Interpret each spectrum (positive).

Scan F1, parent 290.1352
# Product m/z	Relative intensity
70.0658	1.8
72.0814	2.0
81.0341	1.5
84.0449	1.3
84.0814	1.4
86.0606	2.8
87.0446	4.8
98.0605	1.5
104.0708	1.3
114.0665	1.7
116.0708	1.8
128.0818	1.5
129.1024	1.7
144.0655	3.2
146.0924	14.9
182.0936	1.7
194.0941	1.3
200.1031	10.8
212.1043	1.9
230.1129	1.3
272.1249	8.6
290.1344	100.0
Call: The ion is C11H20N3O6+. RT = 0.3 min.
Peak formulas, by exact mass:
- 290.1344 C11H20N3O6+ precursor
- 272.1249 C11H18N3O5+ (H2O lost)
- 200.1031 C8H14N3O3+ (C3H6O3 lost)
- 182.0936 C8H12N3O2+
- 146.0924 C5H12N3O2+
- 144.0655 C6H10NO3+
- 129.1024 C6H13N2O+
- 128.0818 C5H10N3O+
- 116.0708 C5H10NO2+
- 114.0665 C4H8N3O+
- 104.0708 C4H10NO2+
- 98.0605 C5H8NO+
- 87.0446 C4H7O2+
- 86.0606 C4H8NO+
- 84.0814 C5H10N+
- 84.0449 C4H6NO+
- 81.0341 C5H5O+
- 72.0814 C4H10N+
- 70.0658 C4H8N+

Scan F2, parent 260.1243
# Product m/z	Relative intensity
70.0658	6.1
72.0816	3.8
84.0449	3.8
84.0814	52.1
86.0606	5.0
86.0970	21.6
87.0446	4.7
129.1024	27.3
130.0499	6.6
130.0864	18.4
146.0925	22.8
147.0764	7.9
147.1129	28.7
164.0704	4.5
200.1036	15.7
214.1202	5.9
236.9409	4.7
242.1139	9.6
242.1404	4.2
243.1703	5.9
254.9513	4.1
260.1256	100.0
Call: Ion C10H18N3O5+, likely [M+H]+ of C10H17N3O5; structure open. RT = 0.3 min.
Peak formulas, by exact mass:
- 260.1256 C10H18N3O5+ precursor
- 242.1139 C10H16N3O4+ (H2O lost)
- 200.1036 C8H14N3O3+ (C2H4O2 lost)
- 164.0704 C9H10NO2+ (CH8N2O3 lost)
- 147.1129 C6H15N2O2+
- 147.0764 C5H11N2O3+
- 146.0925 C5H12N3O2+
- 130.0864 C6H12NO2+
- 130.0499 C5H8NO3+
- 129.1024 C6H13N2O+
- 87.0446 C4H7O2+
- 86.0970 C5H12N+
- 86.0606 C4H8NO+
- 84.0814 C5H10N+
- 84.0449 C4H6NO+
- 72.0816 C4H10N+
- 70.0658 C4H8N+

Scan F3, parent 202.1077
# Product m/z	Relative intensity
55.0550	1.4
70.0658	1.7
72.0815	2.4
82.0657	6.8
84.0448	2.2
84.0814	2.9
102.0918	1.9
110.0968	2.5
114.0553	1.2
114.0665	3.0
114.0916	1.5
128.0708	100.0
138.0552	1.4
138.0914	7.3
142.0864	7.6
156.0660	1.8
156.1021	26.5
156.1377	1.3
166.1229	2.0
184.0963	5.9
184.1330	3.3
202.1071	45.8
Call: The ion is C9H16NO4+. RT = 0.4 min.
Peak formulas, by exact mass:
- 202.1071 C9H16NO4+ precursor
- 184.0963 C9H14NO3+ (H2O lost)
- 156.1021 C8H14NO2+ (CH2O2 lost)
- 142.0864 C7H12NO2+ (C2H4O2 lost)
- 138.0914 C8H12NO+ (CH2O2 + H2O lost)
- 128.0708 C6H10NO2+ (C3H6O2 lost)
- 82.0657 C5H8N+

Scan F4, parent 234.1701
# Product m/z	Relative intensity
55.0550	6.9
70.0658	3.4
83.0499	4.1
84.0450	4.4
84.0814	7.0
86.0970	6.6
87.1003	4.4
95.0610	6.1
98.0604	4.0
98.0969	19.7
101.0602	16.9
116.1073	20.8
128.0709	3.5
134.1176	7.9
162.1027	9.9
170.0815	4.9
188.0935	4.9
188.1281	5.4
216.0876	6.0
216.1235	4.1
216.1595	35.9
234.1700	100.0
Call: Ion C11H24NO4+, likely [M+H]+ of C11H23NO4; structure open. RT = 0.4 min.
Peak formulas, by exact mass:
- 234.1700 C11H24NO4+ precursor
- 216.1595 C11H22NO3+ (H2O lost)
- 188.1281 C9H18NO3+ (C2H6O lost)
- 134.1176 C6H16NO2+
- 128.0709 C6H10NO2+
- 116.1073 C6H14NO+
- 101.0602 C5H9O2+
- 98.0969 C6H12N+
- 98.0604 C5H8NO+
- 86.0970 C5H12N+
- 84.0814 C5H10N+
- 84.0450 C4H6NO+
- 83.0499 C5H7O+
- 70.0658 C4H8N+
- 55.0550 C4H7+
Candidates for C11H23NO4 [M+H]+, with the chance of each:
- CC(O)CN(CCCCC(=O)O)CC(C)O (in silico) (11%)
- other (89%)

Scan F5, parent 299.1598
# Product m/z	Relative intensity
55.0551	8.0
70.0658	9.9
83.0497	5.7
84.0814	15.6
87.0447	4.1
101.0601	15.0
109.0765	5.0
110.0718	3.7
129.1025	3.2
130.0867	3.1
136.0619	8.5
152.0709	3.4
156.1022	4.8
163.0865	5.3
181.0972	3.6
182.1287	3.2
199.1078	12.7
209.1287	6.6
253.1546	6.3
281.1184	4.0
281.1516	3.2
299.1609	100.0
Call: Tentative composition C14H23N2O5+. RT = 0.4 min.
Peak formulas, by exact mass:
- 299.1609 C14H23N2O5+ precursor
- 253.1546 C13H21N2O3+ (CH2O2 lost)
- 209.1287 C11H17N2O2+ (C3H6O3 lost)
- 199.1078 C9H15N2O3+
- 181.0972 C9H13N2O2+
- 163.0865 C9H11N2O+
- 156.1022 C8H14NO2+
- 152.0709 C8H10NO2+
- 130.0867 C6H12NO2+
- 129.1025 C6H13N2O+
- 109.0765 C6H9N2+
- 101.0601 C5H9O2+
- 87.0447 C4H7O2+
- 84.0814 C5H10N+
- 83.0497 C5H7O+
- 70.0658 C4H8N+
- 55.0551 C4H7+

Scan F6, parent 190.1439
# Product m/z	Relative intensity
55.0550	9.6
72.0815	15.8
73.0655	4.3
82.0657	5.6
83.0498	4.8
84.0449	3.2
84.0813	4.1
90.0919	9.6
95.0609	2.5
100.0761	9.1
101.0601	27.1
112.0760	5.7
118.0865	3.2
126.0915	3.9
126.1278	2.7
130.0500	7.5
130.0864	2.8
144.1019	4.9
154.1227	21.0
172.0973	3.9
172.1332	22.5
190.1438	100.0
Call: Ion C9H20NO3+, likely [M+H]+ of C9H19NO3; structure open. RT = 0.4 min.
Peak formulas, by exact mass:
- 190.1438 C9H20NO3+ precursor
- 172.1332 C9H18NO2+ (H2O lost)
- 154.1227 C9H16NO+ (2 H2O lost)
- 144.1019 C7H14NO2+ (C2H6O lost)
- 130.0864 C6H12NO2+ (C3H8O lost)
- 126.1278 C8H16N+ (CH2O2 + H2O lost)
- 126.0915 C7H12NO+ (C2H8O2 lost)
- 118.0865 C5H12NO2+ (C4H8O lost)
- 112.0760 C6H10NO+ (C3H10O2 lost)
- 101.0601 C5H9O2+ (C4H11NO lost)
- 100.0761 C5H10NO+ (C4H10O2 lost)
- 90.0919 C4H12NO+
- 84.0813 C5H10N+
- 84.0449 C4H6NO+
- 83.0498 C5H7O+
- 82.0657 C5H8N+
- 73.0655 C4H9O+
- 72.0815 C4H10N+
- 55.0550 C4H7+
Candidates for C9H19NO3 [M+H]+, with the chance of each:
- CC(O)C(C)NCCCCC(=O)O (in silico) (8%)
- 5-(4-hydroxybutylamino)pentanoic acid, O=C(O)CCCCNCCCCO (7%)
- other (85%)

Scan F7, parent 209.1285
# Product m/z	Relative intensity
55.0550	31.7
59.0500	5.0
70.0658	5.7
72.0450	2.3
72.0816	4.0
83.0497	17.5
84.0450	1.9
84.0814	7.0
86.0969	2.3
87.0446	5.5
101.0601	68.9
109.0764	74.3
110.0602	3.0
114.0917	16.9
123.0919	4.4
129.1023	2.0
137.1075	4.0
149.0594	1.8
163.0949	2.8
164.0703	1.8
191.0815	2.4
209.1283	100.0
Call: The ion is C11H17N2O2+. RT = 0.4 min.
Peak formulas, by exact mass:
- 209.1283 C11H17N2O2+ precursor
- 137.1075 C8H13N2+ (C3H4O2 lost)
- 123.0919 C7H11N2+ (C4H6O2 lost)
- 114.0917 C6H12NO+ (C5H5NO lost)
- 109.0764 C6H9N2+
- 101.0601 C5H9O2+
- 87.0446 C4H7O2+
- 84.0814 C5H10N+
- 83.0497 C5H7O+
- 72.0816 C4H10N+
- 70.0658 C4H8N+
- 59.0500 C3H7O+
- 55.0550 C4H7+

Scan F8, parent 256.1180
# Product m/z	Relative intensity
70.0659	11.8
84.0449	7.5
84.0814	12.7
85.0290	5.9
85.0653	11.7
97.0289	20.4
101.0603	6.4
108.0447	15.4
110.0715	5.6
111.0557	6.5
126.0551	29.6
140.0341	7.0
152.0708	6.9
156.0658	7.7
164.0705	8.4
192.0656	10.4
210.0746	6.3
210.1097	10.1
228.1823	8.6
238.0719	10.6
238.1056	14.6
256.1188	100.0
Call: The ion is C12H18NO5+. RT = 0.4 min.
Peak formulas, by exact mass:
- 256.1188 C12H18NO5+ precursor
- 192.0656 C10H10NO3+ (C2H8O2 lost)
- 164.0705 C9H10NO2+ (C3H8O3 lost)
- 156.0658 C7H10NO3+
- 152.0708 C8H10NO2+
- 140.0341 C6H6NO3+
- 126.0551 C6H8NO2+
- 108.0447 C6H6NO+
- 101.0603 C5H9O2+
- 97.0289 C5H5O2+
- 85.0653 C5H9O+
- 85.0290 C4H5O2+
- 84.0814 C5H10N+
- 84.0449 C4H6NO+
- 70.0659 C4H8N+

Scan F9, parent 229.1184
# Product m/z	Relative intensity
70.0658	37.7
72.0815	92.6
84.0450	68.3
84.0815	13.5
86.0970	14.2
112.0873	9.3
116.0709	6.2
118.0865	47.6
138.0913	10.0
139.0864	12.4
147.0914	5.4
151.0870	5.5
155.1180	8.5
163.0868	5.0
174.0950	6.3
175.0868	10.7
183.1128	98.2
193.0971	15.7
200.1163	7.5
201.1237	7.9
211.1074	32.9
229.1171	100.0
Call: Formula C10H16N2O4, ion [M+H]+. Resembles Pyroglutamylvaline (CC(C)C(NC(=O)C1CCC(=O)N1)C(=O)O) but not peak for peak; possibly an isomer. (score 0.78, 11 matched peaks). RT = 0.4 min.
Peak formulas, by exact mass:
- 229.1171 C10H17N2O4+ precursor
- 211.1074 C10H15N2O3+ (H2O lost)
- 183.1128 C9H15N2O2+ (CH2O2 lost)
- 155.1180 C8H15N2O+ (C2H2O3 lost)
- 138.0913 C8H12NO+ (C2H5NO3 lost)
- 118.0865 C5H12NO2+
- 116.0709 C5H10NO2+
- 86.0970 C5H12N+
- 84.0450 C4H6NO+
- 72.0815 C4H10N+
- 70.0658 C4H8N+

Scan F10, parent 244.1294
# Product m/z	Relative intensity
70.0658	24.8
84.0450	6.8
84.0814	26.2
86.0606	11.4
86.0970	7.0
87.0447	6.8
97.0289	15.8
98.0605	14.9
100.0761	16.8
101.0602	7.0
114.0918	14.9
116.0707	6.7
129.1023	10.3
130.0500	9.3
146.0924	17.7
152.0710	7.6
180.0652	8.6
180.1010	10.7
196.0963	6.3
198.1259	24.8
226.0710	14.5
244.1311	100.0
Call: The ion is C10H18N3O4+. RT = 0.4 min.
Peak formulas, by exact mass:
- 244.1311 C10H18N3O4+ precursor
- 180.0652 C9H10NO3+ (CH8N2O lost)
- 152.0710 C8H10NO2+ (C2H8N2O2 lost)
- 146.0924 C5H12N3O2+ (C5H6O2 lost)
- 130.0500 C5H8NO3+
- 129.1023 C6H13N2O+
- 116.0707 C5H10NO2+
- 114.0918 C6H12NO+
- 101.0602 C5H9O2+
- 100.0761 C5H10NO+
- 98.0605 C5H8NO+
- 97.0289 C5H5O2+
- 87.0447 C4H7O2+
- 86.0970 C5H12N+
- 86.0606 C4H8NO+
- 84.0814 C5H10N+
- 84.0450 C4H6NO+
- 70.0658 C4H8N+

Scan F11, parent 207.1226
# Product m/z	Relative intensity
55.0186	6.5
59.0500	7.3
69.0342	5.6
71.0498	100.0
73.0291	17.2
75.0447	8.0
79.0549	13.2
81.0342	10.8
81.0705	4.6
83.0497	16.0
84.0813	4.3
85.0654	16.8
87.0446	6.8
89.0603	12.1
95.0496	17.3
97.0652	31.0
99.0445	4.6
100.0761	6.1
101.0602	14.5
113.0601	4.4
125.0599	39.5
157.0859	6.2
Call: Ion C9H19O5+, likely [M+H]+ of C9H18O5; structure open. RT = 0.4 min.
Peak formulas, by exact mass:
- 157.0859 C8H13O3+ (CH6O2 lost)
- 125.0599 C7H9O2+ (C2H10O3 lost)
- 113.0601 C6H9O2+ (C3H10O3 lost)
- 101.0602 C5H9O2+
- 99.0445 C5H7O2+
- 97.0652 C6H9O+
- 95.0496 C6H7O+
- 89.0603 C4H9O2+
- 87.0446 C4H7O2+
- 85.0654 C5H9O+
- 83.0497 C5H7O+
- 81.0705 C6H9+
- 81.0342 C5H5O+
- 79.0549 C6H7+
- 75.0447 C3H7O2+
- 73.0291 C3H5O2+
- 71.0498 C4H7O+
- 69.0342 C4H5O+
- 59.0500 C3H7O+
- 55.0186 C3H3O+
Candidates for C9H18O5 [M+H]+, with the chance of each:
- 4-methoxy-2-(methoxymethyl)-6-methyloxane-3,5-diol, COCC1OC(C)C(O)C(OC)C1O (10%)
- 5-methoxy-6-(methoxymethyl)-2-methyloxane-3,4-diol, COCC1OC(C)C(O)C(O)C1OC (7%)
- 6-(hydroxymethyl)-4,5-dimethoxy-2-methyloxan-3-ol, COC1C(CO)OC(C)C(O)C1OC (4%)
- other (79%)

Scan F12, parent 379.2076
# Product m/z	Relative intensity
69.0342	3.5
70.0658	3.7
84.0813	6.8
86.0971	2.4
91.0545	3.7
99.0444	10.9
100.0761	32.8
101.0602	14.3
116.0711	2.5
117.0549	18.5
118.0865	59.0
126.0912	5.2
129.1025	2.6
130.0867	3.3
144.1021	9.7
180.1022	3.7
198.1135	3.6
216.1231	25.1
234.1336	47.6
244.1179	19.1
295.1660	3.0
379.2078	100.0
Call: Ion C16H31N2O8+, likely [M+H]+ of C16H30N2O8; structure open. RT = 0.5 min.
Peak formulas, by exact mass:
- 379.2078 C16H31N2O8+ precursor
- 295.1660 C15H23N2O4+ (CH8O4 lost)
- 244.1179 C11H18NO5+
- 234.1336 C10H20NO5+
- 216.1231 C10H18NO4+
- 198.1135 C10H16NO3+
- 180.1022 C10H14NO2+
- 144.1021 C7H14NO2+
- 130.0867 C6H12NO2+
- 129.1025 C6H13N2O+
- 126.0912 C7H12NO+
- 118.0865 C5H12NO2+
- 117.0549 C5H9O3+
- 116.0711 C5H10NO2+
- 101.0602 C5H9O2+
- 100.0761 C5H10NO+
- 99.0444 C5H7O2+
- 91.0545 C7H7+
- 86.0971 C5H12N+
- 84.0813 C5H10N+
- 70.0658 C4H8N+
- 69.0342 C4H5O+

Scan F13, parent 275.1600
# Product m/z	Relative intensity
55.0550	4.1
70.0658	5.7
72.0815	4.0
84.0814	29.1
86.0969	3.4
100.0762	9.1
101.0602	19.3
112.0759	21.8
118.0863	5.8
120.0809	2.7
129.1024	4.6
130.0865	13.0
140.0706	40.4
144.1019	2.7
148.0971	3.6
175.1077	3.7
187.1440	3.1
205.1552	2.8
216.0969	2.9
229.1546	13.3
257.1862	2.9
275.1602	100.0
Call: Ion C12H23N2O5+, likely [M+H]+ of C12H22N2O5; structure open. RT = 0.5 min.
Peak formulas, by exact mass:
- 275.1602 C12H23N2O5+ precursor
- 229.1546 C11H21N2O3+ (CH2O2 lost)
- 205.1552 C9H21N2O3+ (C3H2O2 lost)
- 187.1440 C9H19N2O2+ (C3H4O3 lost)
- 175.1077 C7H15N2O3+
- 148.0971 C6H14NO3+
- 144.1019 C7H14NO2+
- 140.0706 C7H10NO2+
- 130.0865 C6H12NO2+
- 129.1024 C6H13N2O+
- 120.0809 C8H10N+
- 118.0863 C5H12NO2+
- 112.0759 C6H10NO+
- 101.0602 C5H9O2+
- 100.0762 C5H10NO+
- 86.0969 C5H12N+
- 84.0814 C5H10N+
- 72.0815 C4H10N+
- 70.0658 C4H8N+
- 55.0550 C4H7+
Candidates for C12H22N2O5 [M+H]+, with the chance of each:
- CC(C)C(NCC(=O)NC(C(=O)O)C(C)C)C(=O)O (19%)
- other (81%)

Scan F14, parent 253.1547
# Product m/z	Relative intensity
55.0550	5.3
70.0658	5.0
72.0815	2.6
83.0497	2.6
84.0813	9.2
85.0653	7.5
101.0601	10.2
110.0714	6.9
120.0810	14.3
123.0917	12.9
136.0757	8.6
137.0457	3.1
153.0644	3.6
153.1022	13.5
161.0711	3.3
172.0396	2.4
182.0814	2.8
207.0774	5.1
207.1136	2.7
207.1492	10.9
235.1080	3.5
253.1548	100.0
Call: Tentative composition C13H21N2O3+. RT = 0.5 min.
Peak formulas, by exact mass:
- 253.1548 C13H21N2O3+ precursor
- 207.1492 C12H19N2O+ (CH2O2 lost)
- 207.1136 C11H15N2O2+ (C2H6O lost)
- 182.0814 C9H12NO3+ (C4H9N lost)
- 153.1022 C8H13N2O+
- 136.0757 C8H10NO+
- 123.0917 C7H11N2+
- 120.0810 C8H10N+
- 101.0601 C5H9O2+
- 85.0653 C5H9O+
- 84.0813 C5H10N+
- 83.0497 C5H7O+
- 72.0815 C4H10N+
- 70.0658 C4H8N+
- 55.0550 C4H7+
Candidates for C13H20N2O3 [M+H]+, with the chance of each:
- NCCCCNC(Cc1ccc(O)cc1)C(=O)O (12%)
- other (88%)

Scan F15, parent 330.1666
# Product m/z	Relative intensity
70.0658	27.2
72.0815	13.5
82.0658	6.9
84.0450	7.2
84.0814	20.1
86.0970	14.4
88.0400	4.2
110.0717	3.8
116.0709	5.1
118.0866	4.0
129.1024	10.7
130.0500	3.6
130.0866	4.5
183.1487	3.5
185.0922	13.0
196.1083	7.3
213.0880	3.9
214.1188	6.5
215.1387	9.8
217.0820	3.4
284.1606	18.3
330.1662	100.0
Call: Ion C14H24N3O6+, likely [M+H]+ of C14H23N3O6; structure open. RT = 0.5 min.
Peak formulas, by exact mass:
- 330.1662 C14H24N3O6+ precursor
- 284.1606 C13H22N3O4+ (CH2O2 lost)
- 217.0820 C8H13N2O5+
- 215.1387 C10H19N2O3+
- 214.1188 C9H16N3O3+
- 213.0880 C9H13N2O4+
- 196.1083 C9H14N3O2+
- 185.0922 C8H13N2O3+
- 183.1487 C10H19N2O+
- 130.0866 C6H12NO2+
- 130.0500 C5H8NO3+
- 129.1024 C6H13N2O+
- 118.0866 C5H12NO2+
- 116.0709 C5H10NO2+
- 110.0717 C5H8N3+
- 88.0400 C3H6NO2+
- 86.0970 C5H12N+
- 84.0814 C5H10N+
- 84.0450 C4H6NO+
- 82.0658 C5H8N+
- 72.0815 C4H10N+
- 70.0658 C4H8N+
Candidates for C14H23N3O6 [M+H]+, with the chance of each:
- Asp-Pro-Val, CC(C)C(NC(=O)C1CCCN1C(=O)C(N)CC(=O)O)C(=O)O (26%)
- Pro-Asp-Val, CC(C)C(NC(=O)C(CC(=O)O)NC(=O)C1CCCN1)C(=O)O (6%)
- other (68%)

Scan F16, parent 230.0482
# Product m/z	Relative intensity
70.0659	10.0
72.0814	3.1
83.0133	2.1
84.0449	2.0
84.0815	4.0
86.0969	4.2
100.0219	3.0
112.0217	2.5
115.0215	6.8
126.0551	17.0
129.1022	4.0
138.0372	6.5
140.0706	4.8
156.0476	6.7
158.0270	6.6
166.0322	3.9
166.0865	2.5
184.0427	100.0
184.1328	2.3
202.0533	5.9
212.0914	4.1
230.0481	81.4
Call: Ion C9H12NO4S+, likely [M+H]+ of C9H11NO4S; structure open. RT = 0.6 min.
Peak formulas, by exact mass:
- 230.0481 C9H12NO4S+ precursor
- 202.0533 C8H12NO3S+ (CO lost)
- 184.0427 C8H10NO2S+ (CH2O2 lost)
- 158.0270 C6H8NO2S+ (C3H4O2 lost)
- 156.0476 C7H10NOS+ (C2H2O3 lost)
- 140.0706 C7H10NO2+ (C2H2O2S lost)
- 138.0372 C7H8NS+ (C2H4O4 lost)
- 126.0551 C6H8NO2+
- 115.0215 C5H7OS+
- 70.0659 C4H8N+
Candidates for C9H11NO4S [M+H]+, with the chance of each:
- CC1=C(C)C(=O)N(C(CS)C(=O)O)C1=O (in silico) (7%)
- CC1=C(O)C(=O)C2(C)SCC(C(=O)O)N12 (5%)
- other (88%)

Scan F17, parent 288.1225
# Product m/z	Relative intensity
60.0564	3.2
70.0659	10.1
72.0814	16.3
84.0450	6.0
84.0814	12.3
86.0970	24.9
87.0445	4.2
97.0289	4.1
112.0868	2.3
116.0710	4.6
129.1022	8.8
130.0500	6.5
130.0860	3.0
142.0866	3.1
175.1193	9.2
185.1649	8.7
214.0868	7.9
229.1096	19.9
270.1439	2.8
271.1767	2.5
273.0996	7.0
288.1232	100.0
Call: The ion is C16H18NO4+. This ion alone may not settle the call. RT = 0.6 min.
Peak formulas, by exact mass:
- 288.1232 C16H18NO4+ precursor
- 273.0996 C15H15NO4+•
- 229.1096 C14H15NO2+•
- 214.0868 C13H12NO2+ (C3H6O2 lost)
- 142.0866 C7H12NO2+
- 130.0860 C6H12NO2+
- 130.0500 C5H8NO3+
- 116.0710 C5H10NO2+
- 97.0289 C5H5O2+
- 87.0445 C4H7O2+
- 86.0970 C5H12N+
- 84.0814 C5H10N+
- 84.0450 C4H6NO+
- 72.0814 C4H10N+
- 70.0659 C4H8N+

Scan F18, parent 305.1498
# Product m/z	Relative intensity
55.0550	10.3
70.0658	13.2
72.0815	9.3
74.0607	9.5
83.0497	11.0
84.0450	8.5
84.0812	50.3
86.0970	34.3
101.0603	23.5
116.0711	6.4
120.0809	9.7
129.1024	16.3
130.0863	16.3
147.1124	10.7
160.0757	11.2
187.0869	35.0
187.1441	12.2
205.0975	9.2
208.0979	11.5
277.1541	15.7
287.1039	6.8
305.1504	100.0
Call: The ion is C16H21N2O4+. RT = 0.6 min.
Peak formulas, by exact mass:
- 305.1504 C16H21N2O4+ precursor
- 208.0979 C11H14NO3+ (C5H7NO lost)
- 205.0975 C11H13N2O2+
- 187.0869 C11H11N2O+
- 160.0757 C10H10NO+
- 147.1124 C6H15N2O2+
- 130.0863 C6H12NO2+
- 129.1024 C6H13N2O+
- 120.0809 C8H10N+
- 116.0711 C5H10NO2+
- 101.0603 C5H9O2+
- 86.0970 C5H12N+
- 84.0812 C5H10N+
- 84.0450 C4H6NO+
- 83.0497 C5H7O+
- 74.0607 C3H8NO+
- 72.0815 C4H10N+
- 70.0658 C4H8N+
- 55.0550 C4H7+

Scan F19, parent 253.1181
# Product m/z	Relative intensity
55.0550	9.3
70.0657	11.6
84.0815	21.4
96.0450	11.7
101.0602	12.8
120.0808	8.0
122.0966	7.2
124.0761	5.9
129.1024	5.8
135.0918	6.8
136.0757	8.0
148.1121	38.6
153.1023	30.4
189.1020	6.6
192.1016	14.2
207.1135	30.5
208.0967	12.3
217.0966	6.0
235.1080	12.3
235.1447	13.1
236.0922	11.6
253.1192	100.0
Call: Ion C12H17N2O4+, likely [M+H]+ of C12H16N2O4; structure open. RT = 0.6 min.
Peak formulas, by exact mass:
- 253.1192 C12H17N2O4+ precursor
- 236.0922 C12H14NO4+ (NH3 lost)
- 235.1080 C12H15N2O3+ (H2O lost)
- 217.0966 C12H13N2O2+ (2 H2O lost)
- 208.0967 C11H14NO3+ (CH3NO lost)
- 207.1135 C11H15N2O2+ (CH2O2 lost)
- 192.1016 C11H14NO2+ (CH3NO2 lost)
- 189.1020 C11H13N2O+ (CH2O2 + H2O lost)
- 153.1023 C8H13N2O+
- 148.1121 C10H14N+
- 136.0757 C8H10NO+
- 135.0918 C8H11N2+
- 129.1024 C6H13N2O+
- 124.0761 C7H10NO+
- 122.0966 C8H12N+
- 120.0808 C8H10N+
- 101.0602 C5H9O2+
- 96.0450 C5H6NO+
- 84.0815 C5H10N+
- 70.0657 C4H8N+
- 55.0550 C4H7+
Candidates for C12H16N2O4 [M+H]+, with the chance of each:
- 5-(5-aminopentanoylamino)-2-hydroxybenzoic acid, NCCCCC(=O)Nc1ccc(O)c(C(=O)O)c1 (36%)
- 3-ethyl-2,5-pyrazinedipropanoic acid, CCc1nc(CCC(=O)O)cnc1CCC(=O)O (12%)
- 2-(5-aminopentanoylamino)-5-hydroxybenzoic acid, NCCCCC(=O)Nc1ccc(O)cc1C(=O)O (7%)
- 6-[(2-methoxy-3-pyridinyl)amino]-6-oxohexanoic acid, COc1ncccc1NC(=O)CCCCC(=O)O (6%)
- 3-(5-aminopentanoylamino)-4-hydroxybenzoic acid, NCCCCC(=O)Nc1cc(C(=O)O)ccc1O (4%)
- other (35%)

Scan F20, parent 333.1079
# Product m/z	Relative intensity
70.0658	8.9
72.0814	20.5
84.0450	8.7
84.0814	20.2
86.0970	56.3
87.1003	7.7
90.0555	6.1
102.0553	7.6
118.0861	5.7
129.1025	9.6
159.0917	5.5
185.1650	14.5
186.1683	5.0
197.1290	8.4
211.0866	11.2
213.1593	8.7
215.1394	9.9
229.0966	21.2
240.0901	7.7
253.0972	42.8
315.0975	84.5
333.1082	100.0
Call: Tentative composition C16H17N2O6+. RT = 0.6 min.
Peak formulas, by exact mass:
- 333.1082 C16H17N2O6+ precursor
- 315.0975 C16H15N2O5+ (H2O lost)
- 253.0972 C15H13N2O2+ (CH4O4 lost)
- 211.0866 C13H11N2O+
- 159.0917 C10H11N2+
- 102.0553 C4H8NO2+
- 90.0555 C3H8NO2+
- 84.0814 C5H10N+
- 84.0450 C4H6NO+
- 72.0814 C4H10N+
- 70.0658 C4H8N+
Candidates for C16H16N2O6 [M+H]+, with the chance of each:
- COC(=O)C1=C(C)NC(C)=C(C(=O)O)C1c1cccc([N+](=O)[O-])c1 (15%)
- other (85%)

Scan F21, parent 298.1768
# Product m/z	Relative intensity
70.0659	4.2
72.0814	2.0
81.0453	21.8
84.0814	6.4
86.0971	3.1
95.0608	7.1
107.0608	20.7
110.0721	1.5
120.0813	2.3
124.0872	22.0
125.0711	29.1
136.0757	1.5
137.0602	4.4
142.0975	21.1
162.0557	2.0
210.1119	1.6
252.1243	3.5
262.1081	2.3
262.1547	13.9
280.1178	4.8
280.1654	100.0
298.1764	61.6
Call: Ion C14H24N3O4+, likely [M+H]+ of C14H23N3O4; structure open. RT = 0.6 min.
Peak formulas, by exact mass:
- 298.1764 C14H24N3O4+ precursor
- 280.1654 C14H22N3O3+ (H2O lost)
- 262.1547 C14H20N3O2+ (2 H2O lost)
- 142.0975 C6H12N3O+
- 137.0602 C8H9O2+
- 125.0711 C6H9N2O+
- 124.0872 C6H10N3+
- 107.0608 C6H7N2+
- 95.0608 C5H7N2+
- 84.0814 C5H10N+
- 81.0453 C4H5N2+
- 70.0659 C4H8N+
Candidates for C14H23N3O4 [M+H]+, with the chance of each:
- O=C(O)CCCCCCC(=O)NC(CO)Cc1cnc[nH]1 (in silico) (20%)
- other (80%)

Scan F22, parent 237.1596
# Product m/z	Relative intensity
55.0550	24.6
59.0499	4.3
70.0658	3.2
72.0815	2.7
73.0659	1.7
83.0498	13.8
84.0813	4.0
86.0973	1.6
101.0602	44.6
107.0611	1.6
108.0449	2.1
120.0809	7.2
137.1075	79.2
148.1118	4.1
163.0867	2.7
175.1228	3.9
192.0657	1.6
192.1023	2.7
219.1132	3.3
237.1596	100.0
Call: The ion is C13H21N2O2+. RT = 0.7 min.
Peak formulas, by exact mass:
- 237.1596 C13H21N2O2+ precursor
- 175.1228 C11H15N2+ (C2H6O2 lost)
- 148.1118 C10H14N+ (C3H7NO2 lost)
- 137.1075 C8H13N2+
- 120.0809 C8H10N+
- 101.0602 C5H9O2+
- 84.0813 C5H10N+
- 83.0498 C5H7O+
- 59.0499 C3H7O+
- 55.0550 C4H7+

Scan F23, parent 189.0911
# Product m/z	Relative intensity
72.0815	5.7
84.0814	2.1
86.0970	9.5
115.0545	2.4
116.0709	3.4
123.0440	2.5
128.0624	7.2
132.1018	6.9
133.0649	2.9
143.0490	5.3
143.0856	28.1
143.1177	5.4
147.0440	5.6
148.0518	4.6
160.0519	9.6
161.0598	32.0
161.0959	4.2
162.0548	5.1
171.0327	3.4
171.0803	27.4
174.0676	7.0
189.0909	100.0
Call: Precursor ion composition C12H13O2+; no structure assigned. RT = 0.7 min.
Peak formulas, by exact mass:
- 189.0909 C12H13O2+ precursor
- 174.0676 C11H10O2+•
- 171.0803 C12H11O+ (H2O lost)
- 161.0959 C11H13O+ (CO lost)
- 161.0598 C10H9O2+ (C2H4 lost)
- 160.0519 C10H8O2+•
- 148.0518 C9H8O2+•
- 147.0440 C9H7O2+ (C3H6 lost)
- 143.0856 C11H11+ (CH2O2 lost)
- 143.0490 C10H7O+ (C2H6O lost)
- 133.0649 C9H9O+ (C3H4O lost)
- 128.0624 C10H8+•
- 123.0440 C7H7O2+ (C5H6 lost)
- 115.0545 C9H7+ (C3H6O2 lost)

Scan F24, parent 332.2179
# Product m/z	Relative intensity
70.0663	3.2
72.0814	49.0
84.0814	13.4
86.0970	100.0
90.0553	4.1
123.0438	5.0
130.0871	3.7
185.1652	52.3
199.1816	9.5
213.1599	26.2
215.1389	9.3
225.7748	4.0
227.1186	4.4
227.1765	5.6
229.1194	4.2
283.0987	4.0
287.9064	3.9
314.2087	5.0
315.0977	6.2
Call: Ion C15H30N3O5+, likely [M+H]+ of C15H29N3O5; structure open. RT = 0.7 min.
Peak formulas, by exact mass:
- 314.2087 C15H28N3O4+ (H2O lost)
- 229.1194 C10H17N2O4+
- 227.1765 C12H23N2O2+
- 215.1389 C10H19N2O3+
- 213.1599 C11H21N2O2+
- 199.1816 C11H23N2O+
- 185.1652 C10H21N2O+
- 123.0438 C7H7O2+
- 90.0553 C3H8NO2+
- 86.0970 C5H12N+
- 84.0814 C5H10N+
- 72.0814 C4H10N+
Candidates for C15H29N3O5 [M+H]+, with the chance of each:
- Leu-Val-Thr, CC(C)CC(N)C(=O)NC(C(=O)NC(C(=O)O)C(C)O)C(C)C (9%)
- Ile-Val-Thr, CCC(C)C(N)C(=O)NC(C(=O)NC(C(=O)O)C(C)O)C(C)C (3%)
- other (88%)

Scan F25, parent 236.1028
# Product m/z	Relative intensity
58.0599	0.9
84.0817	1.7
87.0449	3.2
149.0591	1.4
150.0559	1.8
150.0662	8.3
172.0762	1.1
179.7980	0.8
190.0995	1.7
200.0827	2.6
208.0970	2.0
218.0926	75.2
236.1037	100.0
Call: Ion C11H14N3O3+, likely [M+H]+ of C11H13N3O3; structure open. RT = 0.7 min.
Peak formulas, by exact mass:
- 236.1037 C11H14N3O3+ precursor
- 218.0926 C11H12N3O2+ (H2O lost)
- 150.0662 C7H8N3O+ (C4H6O2 lost)
- 87.0449 C4H7O2+

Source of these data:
Sample origin: Homo sapiens
Instrument: Q Exactive
Material: feces
Treatment: anti-inflammatory diet
Method: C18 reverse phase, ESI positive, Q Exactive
Extract: methanol-water (1:1)
Time: visit T1
Clinical group: rheumatoid arthritis
Dataset: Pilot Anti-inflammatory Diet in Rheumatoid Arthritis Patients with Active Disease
